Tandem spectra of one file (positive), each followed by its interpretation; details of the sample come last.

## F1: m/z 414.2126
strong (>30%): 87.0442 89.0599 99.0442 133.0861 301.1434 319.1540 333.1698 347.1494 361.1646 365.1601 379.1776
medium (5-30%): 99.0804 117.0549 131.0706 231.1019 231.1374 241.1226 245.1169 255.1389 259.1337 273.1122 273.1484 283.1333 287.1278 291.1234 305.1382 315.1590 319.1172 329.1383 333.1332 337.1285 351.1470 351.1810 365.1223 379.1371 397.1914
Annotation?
Ion C20H32NO8+, likely [M+NH4]+ of C20H28O8; structure open. It comes off at 6.7 min.
Peaks:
87.0442 C4H7O2+
89.0599 C4H9O2+
99.0442 C5H7O2+
99.0804 C6H11O+
117.0549 C5H9O3+
131.0706 C6H11O3+
133.0861 C6H13O3+
231.1374 C15H19O2+
255.1389 C17H19O2+
273.1484 C17H21O3+
283.1333 C18H19O3+
287.1278 C17H19O4+
301.1434 C18H21O4+
305.1382 C17H21O5+
315.1590 C19H23O4+ (loss of CH9NO4)
319.1172 C17H19O6+ (loss of C3H13NO2)
319.1540 C18H23O5+ (loss of C2H9NO3)
329.1383 C19H21O5+ (loss of CH11NO3)
333.1332 C18H21O6+ (loss of C2H11NO2)
333.1698 C19H25O5+ (loss of CH7NO3)
337.1285 C17H21O7+ (loss of C3H11NO)
347.1494 C19H23O6+ (loss of CH9NO2)
351.1810 C19H27O6+ (loss of CH5NO2)
361.1646 C20H25O6+ (loss of 2 H2O + NH3)
365.1601 C19H25O7+ (loss of CH7NO)

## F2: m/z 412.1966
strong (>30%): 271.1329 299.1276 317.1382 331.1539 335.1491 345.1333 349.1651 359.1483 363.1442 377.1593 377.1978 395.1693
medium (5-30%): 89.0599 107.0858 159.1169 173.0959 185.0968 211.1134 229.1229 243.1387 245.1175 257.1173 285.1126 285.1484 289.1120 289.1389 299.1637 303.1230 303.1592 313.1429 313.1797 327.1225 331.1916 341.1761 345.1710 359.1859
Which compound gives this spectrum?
Ion C20H30NO8+, likely [M+NH4]+ of C20H26O8; structure open. It comes off at 6.7 min.
Peaks:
89.0599 C4H9O2+
107.0858 C8H11+
159.1169 C12H15+
173.0959 C12H13O+
185.0968 C13H13O+
229.1229 C15H17O2+
243.1387 C16H19O2+
245.1175 C15H17O3+
271.1329 C17H19O3+
285.1126 C17H17O4+
285.1484 C18H21O3+
299.1276 C18H19O4+
299.1637 C19H23O3+
303.1230 C17H19O5+
303.1592 C18H23O4+
313.1429 C19H21O4+ (loss of CH9NO4)
317.1382 C18H21O5+ (loss of C2H9NO3)
327.1225 C19H19O5+ (loss of CH11NO3)
331.1539 C19H23O5+ (loss of CH7NO3)
335.1491 C18H23O6+ (loss of C2H7NO2)
345.1333 C19H21O6+ (loss of CH9NO2)
349.1651 C19H25O6+ (loss of CH5NO2)
359.1483 C20H23O6+ (loss of 2 H2O + NH3)
363.1442 C19H23O7+ (loss of CH7NO)
377.1593 C20H25O7+ (loss of H2O + NH3)
395.1693 C20H27O8+ (loss of NH3)

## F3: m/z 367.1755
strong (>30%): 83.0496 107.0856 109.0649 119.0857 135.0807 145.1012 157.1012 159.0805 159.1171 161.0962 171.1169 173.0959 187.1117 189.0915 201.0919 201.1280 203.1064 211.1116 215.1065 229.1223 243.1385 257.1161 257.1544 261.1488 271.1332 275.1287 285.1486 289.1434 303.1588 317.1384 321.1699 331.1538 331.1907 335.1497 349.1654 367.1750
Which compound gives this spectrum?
Ion formula C19H27O7+; adduct and structure open. It comes off at 6.7 min.
Peaks:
83.0496 C5H7O+
107.0856 C8H11+
109.0649 C7H9O+
119.0857 C9H11+
135.0807 C9H11O+
145.1012 C11H13+
157.1012 C12H13+
159.0805 C11H11O+
159.1171 C12H15+
161.0962 C11H13O+
171.1169 C13H15+
173.0959 C12H13O+
187.1117 C13H15O+
189.0915 C12H13O2+
201.0919 C13H13O2+
201.1280 C14H17O+
203.1064 C13H15O2+
215.1065 C14H15O2+
229.1223 C15H17O2+
243.1385 C16H19O2+
257.1544 C17H21O2+
261.1488 C16H21O3+
271.1332 C17H19O3+ (loss of C2H8O4)
275.1287 C16H19O4+ (loss of C3H8O3)
285.1486 C18H21O3+ (loss of CH6O4)
289.1434 C17H21O4+ (loss of C2H6O3)
303.1588 C18H23O4+ (loss of CH2O2 + H2O)
317.1384 C18H21O5+ (loss of CH6O2)
321.1699 C18H25O5+ (loss of CH2O2)
331.1538 C19H23O5+ (loss of 2 H2O)
335.1497 C18H23O6+ (loss of CH4O)
349.1654 C19H25O6+ (loss of H2O)
367.1750 precursor

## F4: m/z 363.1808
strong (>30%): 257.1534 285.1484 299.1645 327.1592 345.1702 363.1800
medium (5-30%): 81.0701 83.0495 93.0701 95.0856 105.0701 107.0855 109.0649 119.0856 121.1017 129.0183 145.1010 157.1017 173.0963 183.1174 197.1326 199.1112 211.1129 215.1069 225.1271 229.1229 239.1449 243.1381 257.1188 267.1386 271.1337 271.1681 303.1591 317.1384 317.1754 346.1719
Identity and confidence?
Ion formula C20H27O6+; adduct and structure open. It comes off at 6.8 min.
Peaks:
81.0701 C6H9+
83.0495 C5H7O+
93.0701 C7H9+
95.0856 C7H11+
105.0701 C8H9+
107.0855 C8H11+
109.0649 C7H9O+
119.0856 C9H11+
121.1017 C9H13+
129.0183 C5H5O4+
145.1010 C11H13+
157.1017 C12H13+
173.0963 C12H13O+
183.1174 C14H15+
197.1326 C15H17+
199.1112 C14H15O+
211.1129 C15H15O+
215.1069 C14H15O2+
225.1271 C16H17O+
229.1229 C15H17O2+
243.1381 C16H19O2+
257.1534 C17H21O2+
267.1386 C18H19O2+ (loss of C2H8O4)
271.1337 C17H19O3+ (loss of C3H8O3)
285.1484 C18H21O3+ (loss of C2H6O3)
299.1645 C19H23O3+ (loss of CH2O2 + H2O)
303.1591 C18H23O4+ (loss of C2H4O2)
317.1384 C18H21O5+ (loss of C2H6O)
317.1754 C19H25O4+ (loss of CH2O2)
327.1592 C20H23O4+ (loss of 2 H2O)
345.1702 C20H25O5+ (loss of H2O)
363.1800 precursor

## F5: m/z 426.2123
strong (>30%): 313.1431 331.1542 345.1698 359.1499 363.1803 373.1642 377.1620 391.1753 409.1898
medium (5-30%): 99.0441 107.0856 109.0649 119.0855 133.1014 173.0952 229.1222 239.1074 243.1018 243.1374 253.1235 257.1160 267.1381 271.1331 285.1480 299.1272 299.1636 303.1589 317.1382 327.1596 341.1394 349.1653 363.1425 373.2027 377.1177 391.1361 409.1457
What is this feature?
Ion C21H32NO8+, likely [M+NH4]+ of C21H28O8; structure open. It comes off at 6.8 min.
Peaks:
99.0441 C5H7O2+
107.0856 C8H11+
109.0649 C7H9O+
119.0855 C9H11+
133.1014 C10H13+
229.1222 C15H17O2+
243.1374 C16H19O2+
267.1381 C18H19O2+
285.1480 C18H21O3+
299.1272 C18H19O4+
299.1636 C19H23O3+
303.1589 C18H23O4+
313.1431 C19H21O4+
317.1382 C18H21O5+
327.1596 C20H23O4+ (loss of CH9NO4)
331.1542 C19H23O5+ (loss of C2H9NO3)
341.1394 C20H21O5+ (loss of CH11NO3)
345.1698 C20H25O5+ (loss of CH7NO3)
349.1653 C19H25O6+ (loss of C2H7NO2)
359.1499 C20H23O6+ (loss of CH9NO2)
363.1803 C20H27O6+ (loss of CH5NO2)
373.1642 C21H25O6+ (loss of 2 H2O + NH3)
391.1753 C21H27O7+ (loss of H2O + NH3)

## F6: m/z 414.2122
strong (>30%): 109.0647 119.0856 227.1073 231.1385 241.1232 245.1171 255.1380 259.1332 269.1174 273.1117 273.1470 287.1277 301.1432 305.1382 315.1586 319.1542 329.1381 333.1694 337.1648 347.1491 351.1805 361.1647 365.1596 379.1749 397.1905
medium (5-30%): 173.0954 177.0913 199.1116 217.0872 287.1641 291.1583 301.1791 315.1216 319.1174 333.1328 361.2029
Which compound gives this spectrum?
Ion C20H32NO8+, likely [M+NH4]+ of C20H28O8; structure open. It comes off at 7.0 min.
Peaks:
109.0647 C7H9O+
119.0856 C9H11+
173.0954 C12H13O+
177.0913 C11H13O2+
199.1116 C14H15O+
227.1073 C15H15O2+
231.1385 C15H19O2+
255.1380 C17H19O2+
269.1174 C17H17O3+
287.1277 C17H19O4+
287.1641 C18H23O3+
291.1583 C17H23O4+
301.1432 C18H21O4+
301.1791 C19H25O3+
305.1382 C17H21O5+
315.1586 C19H23O4+ (loss of CH9NO4)
319.1174 C17H19O6+ (loss of C3H13NO2)
319.1542 C18H23O5+ (loss of C2H9NO3)
329.1381 C19H21O5+ (loss of CH11NO3)
333.1328 C18H21O6+ (loss of C2H11NO2)
333.1694 C19H25O5+ (loss of CH7NO3)
337.1648 C18H25O6+ (loss of C2H7NO2)
347.1491 C19H23O6+ (loss of CH9NO2)
351.1805 C19H27O6+ (loss of CH5NO2)
361.1647 C20H25O6+ (loss of 2 H2O + NH3)
365.1596 C19H25O7+ (loss of CH7NO)
379.1749 C20H27O7+ (loss of H2O + NH3)

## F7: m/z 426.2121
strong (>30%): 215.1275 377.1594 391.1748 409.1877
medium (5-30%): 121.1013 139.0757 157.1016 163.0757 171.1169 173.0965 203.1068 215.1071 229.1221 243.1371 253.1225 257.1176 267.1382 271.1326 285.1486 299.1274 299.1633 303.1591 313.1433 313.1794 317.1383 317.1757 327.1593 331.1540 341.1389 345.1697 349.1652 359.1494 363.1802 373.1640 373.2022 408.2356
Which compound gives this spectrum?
Ion C21H32NO8+, likely [M+NH4]+ of C21H28O8; structure open. It comes off at 7.0 min.
Peaks:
121.1013 C9H13+
139.0757 C8H11O2+
157.1016 C12H13+
163.0757 C10H11O2+
171.1169 C13H15+
173.0965 C12H13O+
203.1068 C13H15O2+
215.1071 C14H15O2+
215.1275 C11H19O4+
229.1221 C15H17O2+
267.1382 C18H19O2+
285.1486 C18H21O3+
299.1274 C18H19O4+
299.1633 C19H23O3+
303.1591 C18H23O4+
313.1433 C19H21O4+
313.1794 C20H25O3+
317.1383 C18H21O5+
317.1757 C19H25O4+
327.1593 C20H23O4+ (loss of CH9NO4)
331.1540 C19H23O5+ (loss of C2H9NO3)
341.1389 C20H21O5+ (loss of CH11NO3)
345.1697 C20H25O5+ (loss of CH7NO3)
349.1652 C19H25O6+ (loss of C2H7NO2)
359.1494 C20H23O6+ (loss of CH9NO2)
363.1802 C20H27O6+ (loss of CH5NO2)
373.1640 C21H25O6+ (loss of 2 H2O + NH3)
377.1594 C20H25O7+ (loss of CH7NO)
391.1748 C21H27O7+ (loss of H2O + NH3)
409.1877 C21H29O8+ (loss of NH3)

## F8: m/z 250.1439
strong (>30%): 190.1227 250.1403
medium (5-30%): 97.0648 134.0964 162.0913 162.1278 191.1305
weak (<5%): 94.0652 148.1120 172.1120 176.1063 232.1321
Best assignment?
Not annotated. It comes off at 7.1 min.

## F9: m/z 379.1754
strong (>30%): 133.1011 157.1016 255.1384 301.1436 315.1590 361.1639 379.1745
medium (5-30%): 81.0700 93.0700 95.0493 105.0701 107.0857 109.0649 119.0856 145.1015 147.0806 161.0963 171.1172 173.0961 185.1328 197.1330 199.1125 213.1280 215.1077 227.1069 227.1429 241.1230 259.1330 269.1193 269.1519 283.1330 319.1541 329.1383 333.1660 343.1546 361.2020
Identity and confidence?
Ion formula C20H27O7+; adduct and structure open. It comes off at 7.1 min.
Peaks:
81.0700 C6H9+
93.0700 C7H9+
95.0493 C6H7O+
105.0701 C8H9+
107.0857 C8H11+
109.0649 C7H9O+
119.0856 C9H11+
133.1011 C10H13+
145.1015 C11H13+
147.0806 C10H11O+
157.1016 C12H13+
161.0963 C11H13O+
171.1172 C13H15+
173.0961 C12H13O+
185.1328 C14H17+
197.1330 C15H17+
199.1125 C14H15O+
213.1280 C15H17O+
215.1077 C14H15O2+
227.1069 C15H15O2+
227.1429 C16H19O+
241.1230 C16H17O2+
255.1384 C17H19O2+
259.1330 C16H19O3+
283.1330 C18H19O3+ (loss of C2H8O4)
301.1436 C18H21O4+ (loss of C2H6O3)
315.1590 C19H23O4+ (loss of CH2O2 + H2O)
319.1541 C18H23O5+ (loss of C2H4O2)
329.1383 C19H21O5+ (loss of CH6O2)
343.1546 C20H23O5+ (loss of 2 H2O)
361.1639 C20H25O6+ (loss of H2O)
379.1745 precursor

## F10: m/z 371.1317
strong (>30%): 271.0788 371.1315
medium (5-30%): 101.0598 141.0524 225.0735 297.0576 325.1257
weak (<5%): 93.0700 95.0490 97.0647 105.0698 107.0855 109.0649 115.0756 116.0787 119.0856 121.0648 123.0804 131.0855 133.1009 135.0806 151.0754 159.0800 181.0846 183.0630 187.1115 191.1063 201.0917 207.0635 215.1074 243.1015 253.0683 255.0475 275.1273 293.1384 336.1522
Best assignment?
Ion C15H24NaO9+, likely [M+Na]+ of C15H24O9; structure open. Class: Carboxylic acids and derivatives. It comes off at 7.1 min.
Peaks:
93.0700 C7H9+
95.0490 C6H7O+
97.0647 C6H9O+
101.0598 C5H9O2+
105.0698 C8H9+
107.0855 C8H11+
109.0649 C7H9O+
115.0756 C6H11O2+
119.0856 C9H11+
121.0648 C8H9O+
123.0804 C8H11O+
131.0855 C10H11+
133.1009 C10H13+
135.0806 C9H11O+
141.0524 C5H10NaO3+
151.0754 C9H11O2+
159.0800 C11H11O+
181.0846 C8H14NaO3+
183.0630 C7H12NaO4+
187.1115 C13H15O+
191.1063 C12H15O2+
201.0917 C13H13O2+
207.0635 C9H12NaO4+
215.1074 C14H15O2+
225.0735 C9H14NaO5+
253.0683 C10H14NaO6+
255.0475 C9H12NaO7+
271.0788 C10H16NaO7+
297.0576 C11H14NaO8+ (loss of C4H10O)
325.1257 C14H22NaO7+ (loss of CH2O2)
371.1315 precursor

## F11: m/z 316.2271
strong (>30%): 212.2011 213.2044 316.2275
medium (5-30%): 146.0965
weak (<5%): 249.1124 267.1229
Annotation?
Unknown. It comes off at 7.1 min.

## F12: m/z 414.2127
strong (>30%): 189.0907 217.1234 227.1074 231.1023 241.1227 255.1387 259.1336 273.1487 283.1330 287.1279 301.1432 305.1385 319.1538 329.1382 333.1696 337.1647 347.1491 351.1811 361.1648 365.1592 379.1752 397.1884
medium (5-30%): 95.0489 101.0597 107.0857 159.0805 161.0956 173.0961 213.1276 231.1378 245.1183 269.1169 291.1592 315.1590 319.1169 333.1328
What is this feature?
Ion C20H32NO8+, likely [M+NH4]+ of C20H28O8; structure open. It comes off at 7.2 min.
Peaks:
95.0489 C6H7O+
101.0597 C5H9O2+
107.0857 C8H11+
159.0805 C11H11O+
161.0956 C11H13O+
173.0961 C12H13O+
189.0907 C12H13O2+
213.1276 C15H17O+
217.1234 C14H17O2+
227.1074 C15H15O2+
231.1378 C15H19O2+
255.1387 C17H19O2+
269.1169 C17H17O3+
273.1487 C17H21O3+
283.1330 C18H19O3+
287.1279 C17H19O4+
291.1592 C17H23O4+
301.1432 C18H21O4+
305.1385 C17H21O5+
315.1590 C19H23O4+ (loss of CH9NO4)
319.1169 C17H19O6+ (loss of C3H13NO2)
319.1538 C18H23O5+ (loss of C2H9NO3)
329.1382 C19H21O5+ (loss of CH11NO3)
333.1328 C18H21O6+ (loss of C2H11NO2)
333.1696 C19H25O5+ (loss of CH7NO3)
337.1647 C18H25O6+ (loss of C2H7NO2)
347.1491 C19H23O6+ (loss of CH9NO2)
351.1811 C19H27O6+ (loss of CH5NO2)
361.1648 C20H25O6+ (loss of 2 H2O + NH3)
365.1592 C19H25O7+ (loss of CH7NO)
379.1752 C20H27O7+ (loss of H2O + NH3)

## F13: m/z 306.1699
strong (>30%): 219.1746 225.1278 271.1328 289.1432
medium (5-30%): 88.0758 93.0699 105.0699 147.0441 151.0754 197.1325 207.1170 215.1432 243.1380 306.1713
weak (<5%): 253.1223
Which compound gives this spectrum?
Ion formula C17H24NO4+; adduct and structure open. It comes off at 7.3 min.
Peaks:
93.0699 C7H9+
105.0699 C8H9+
147.0441 C9H7O2+
151.0754 C9H11O2+
197.1325 C15H17+
207.1170 C16H15+ (loss of CH9NO4)
215.1432 C15H19O+ (loss of C2H5NO3)
219.1746 C15H23O+ (loss of C2HNO3)
225.1278 C16H17O+ (loss of CH7NO3)
243.1380 C16H19O2+ (loss of CH5NO2)
253.1223 C17H17O2+ (loss of 2 H2O + NH3)
271.1328 C17H19O3+ (loss of H2O + NH3)
289.1432 C17H21O4+ (loss of NH3)
306.1713 precursor

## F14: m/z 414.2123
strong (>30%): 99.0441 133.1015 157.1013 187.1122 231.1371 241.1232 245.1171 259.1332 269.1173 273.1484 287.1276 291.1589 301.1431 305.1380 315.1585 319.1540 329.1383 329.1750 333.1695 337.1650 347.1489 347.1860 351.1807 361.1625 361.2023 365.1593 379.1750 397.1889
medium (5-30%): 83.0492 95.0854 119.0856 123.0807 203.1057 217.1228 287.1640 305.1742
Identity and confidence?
Ion C20H32NO8+, likely [M+NH4]+ of C20H28O8; structure open. It comes off at 7.3 min.
Peaks:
83.0492 C5H7O+
95.0854 C7H11+
99.0441 C5H7O2+
119.0856 C9H11+
123.0807 C8H11O+
133.1015 C10H13+
157.1013 C12H13+
187.1122 C13H15O+
217.1228 C14H17O2+
269.1173 C17H17O3+
273.1484 C17H21O3+
287.1276 C17H19O4+
287.1640 C18H23O3+
291.1589 C17H23O4+
301.1431 C18H21O4+
305.1380 C17H21O5+
305.1742 C18H25O4+
315.1585 C19H23O4+ (loss of CH9NO4)
319.1540 C18H23O5+ (loss of C2H9NO3)
329.1383 C19H21O5+ (loss of CH11NO3)
333.1695 C19H25O5+ (loss of CH7NO3)
337.1650 C18H25O6+ (loss of C2H7NO2)
347.1489 C19H23O6+ (loss of CH9NO2)
351.1807 C19H27O6+ (loss of CH5NO2)
365.1593 C19H25O7+ (loss of CH7NO)
379.1750 C20H27O7+ (loss of H2O + NH3)

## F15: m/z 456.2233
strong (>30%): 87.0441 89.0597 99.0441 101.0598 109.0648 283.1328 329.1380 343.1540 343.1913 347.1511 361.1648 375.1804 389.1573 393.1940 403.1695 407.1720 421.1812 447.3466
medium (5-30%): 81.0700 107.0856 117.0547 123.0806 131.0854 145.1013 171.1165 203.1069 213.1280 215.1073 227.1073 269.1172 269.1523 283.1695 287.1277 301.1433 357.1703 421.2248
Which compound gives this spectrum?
Ion C22H34NO9+, likely [M+NH4]+ of C22H30O9; structure open. It comes off at 7.3 min.
Peaks:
81.0700 C6H9+
87.0441 C4H7O2+
89.0597 C4H9O2+
99.0441 C5H7O2+
101.0598 C5H9O2+
107.0856 C8H11+
109.0648 C7H9O+
117.0547 C5H9O3+
123.0806 C8H11O+
131.0854 C10H11+
145.1013 C11H13+
171.1165 C13H15+
203.1069 C13H15O2+
213.1280 C15H17O+
215.1073 C14H15O2+
227.1073 C15H15O2+
283.1695 C19H23O2+
329.1380 C19H21O5+
343.1540 C20H23O5+
343.1913 C21H27O4+
357.1703 C21H25O5+ (loss of CH9NO4)
361.1648 C20H25O6+ (loss of C2H9NO3)
375.1804 C21H27O6+ (loss of CH7NO3)
407.1720 C21H27O8+ (loss of CH7NO)

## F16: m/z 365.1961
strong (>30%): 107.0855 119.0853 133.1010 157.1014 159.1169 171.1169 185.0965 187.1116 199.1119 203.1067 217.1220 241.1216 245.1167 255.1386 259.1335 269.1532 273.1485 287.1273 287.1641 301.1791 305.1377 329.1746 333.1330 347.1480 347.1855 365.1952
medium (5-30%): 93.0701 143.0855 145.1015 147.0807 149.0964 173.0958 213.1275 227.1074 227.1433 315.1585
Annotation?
Ion C20H29O6+, likely [M+H]+ of C20H28O6; structure open. It comes off at 7.4 min.
Peaks:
93.0701 C7H9+
107.0855 C8H11+
119.0853 C9H11+
133.1010 C10H13+
143.0855 C11H11+
145.1015 C11H13+
147.0807 C10H11O+
149.0964 C10H13O+
157.1014 C12H13+
159.1169 C12H15+
171.1169 C13H15+
173.0958 C12H13O+
185.0965 C13H13O+
187.1116 C13H15O+
199.1119 C14H15O+
203.1067 C13H15O2+
213.1275 C15H17O+
217.1220 C14H17O2+
227.1433 C16H19O+
245.1167 C15H17O3+
255.1386 C17H19O2+
259.1335 C16H19O3+
269.1532 C18H21O2+ (loss of C2H8O4)
273.1485 C17H21O3+ (loss of C3H8O3)
287.1273 C17H19O4+ (loss of C3H10O2)
287.1641 C18H23O3+ (loss of C2H6O3)
301.1791 C19H25O3+ (loss of CH2O2 + H2O)
305.1377 C17H21O5+ (loss of C3H8O)
315.1585 C19H23O4+ (loss of CH6O2)
329.1746 C20H25O4+ (loss of 2 H2O)
347.1855 C20H27O5+ (loss of H2O)
365.1952 precursor

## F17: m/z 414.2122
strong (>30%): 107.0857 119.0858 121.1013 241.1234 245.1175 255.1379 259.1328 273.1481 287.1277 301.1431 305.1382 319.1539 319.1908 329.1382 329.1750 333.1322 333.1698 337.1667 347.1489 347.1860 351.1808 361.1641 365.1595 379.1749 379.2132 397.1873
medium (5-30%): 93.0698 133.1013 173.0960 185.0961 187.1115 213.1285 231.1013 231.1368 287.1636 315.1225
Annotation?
Ion C20H32NO8+, likely [M+NH4]+ of C20H28O8; structure open. It comes off at 7.4 min.
Peaks:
93.0698 C7H9+
107.0857 C8H11+
119.0858 C9H11+
121.1013 C9H13+
133.1013 C10H13+
173.0960 C12H13O+
185.0961 C13H13O+
187.1115 C13H15O+
213.1285 C15H17O+
255.1379 C17H19O2+
273.1481 C17H21O3+
287.1277 C17H19O4+
287.1636 C18H23O3+
301.1431 C18H21O4+
305.1382 C17H21O5+
315.1225 C18H19O5+ (loss of C2H13NO3)
319.1539 C18H23O5+ (loss of C2H9NO3)
319.1908 C19H27O4+ (loss of CH5NO4)
329.1382 C19H21O5+ (loss of CH11NO3)
333.1322 C18H21O6+ (loss of C2H11NO2)
333.1698 C19H25O5+ (loss of CH7NO3)
347.1489 C19H23O6+ (loss of CH9NO2)
351.1808 C19H27O6+ (loss of CH5NO2)
361.1641 C20H25O6+ (loss of 2 H2O + NH3)
365.1595 C19H25O7+ (loss of CH7NO)
379.1749 C20H27O7+ (loss of H2O + NH3)
397.1873 C20H29O8+ (loss of NH3)

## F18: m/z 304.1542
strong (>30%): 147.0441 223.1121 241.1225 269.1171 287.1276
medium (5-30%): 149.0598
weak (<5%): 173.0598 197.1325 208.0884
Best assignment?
Ion C17H22NO4+, likely [M+NH4]+ of C17H18O4; structure open. It comes off at 7.5 min.
Peaks:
147.0441 C9H7O2+
149.0598 C9H9O2+
173.0598 C11H9O2+
197.1325 C15H17+
223.1121 C16H15O+ (loss of CH7NO3)
241.1225 C16H17O2+ (loss of CH5NO2)
269.1171 C17H17O3+ (loss of H2O + NH3)
287.1276 C17H19O4+ (loss of NH3)

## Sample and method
Study organism: Coral reef
Setting: coral reef, Mo'orea (mesocosm incubation)
Material: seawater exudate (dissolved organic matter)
Dataset: IIN - Coral Reef Metabolites Moorea
MassIVE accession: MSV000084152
